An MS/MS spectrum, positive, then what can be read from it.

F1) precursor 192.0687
61.011 8.3 <C2H5S+ (loss of C5H9NO3)>
61.040 14.2
69.034 17.2 <C4H5O+ (loss of C3H9NO2S)>
71.049 36.3 <C4H7O+ (loss of C3H7NO2S)>
78.037 37.8 <C2H8NS+ (loss of C5H6O3)>
84.044 6.2 <C4H6NO+ (loss of C3H8O2S)>
86.060 6.5 <C4H8NO+ (loss of C3H6O2S)>
86.097 13.9 <C5H12N+ (loss of C2H2O3S)>
102.055 4.3 <C4H8NO2+ (loss of C3H6OS)>
113.003 12.1
114.055 4.4 <C5H8NO2+ (loss of C2H6OS)>
115.039 100.0 <C5H7O3+ (loss of C2H7NS)>
119.016 25.2 <C4H7O2S+ (loss of C3H7NO)>
127.019 5.1
129.018 4.0
131.054 5.3
132.011 4.3 <C4H6NO2S+ (loss of C3H8O)>
132.102 6.3 <C6H14NO2+ (loss of COS)>
146.061 4.1
149.023 6.9
174.149 5.4
192.069 10.9 <precursor>
Interpretation: C7H14NO3S+; most likely C7H13NO3S as [M+H]+. No structure assigned. Confidence 0.92. Observed at 22 s.

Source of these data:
Sample origin: Homo sapiens
MS platform: Q Exactive
Preparation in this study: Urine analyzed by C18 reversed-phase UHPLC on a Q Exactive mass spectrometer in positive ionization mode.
This injection: clinical group: type 1 diabetes; material: urine; method: C18 RP-UHPLC positive mode, Q Exactive
Project: SEED Grants - - Urine
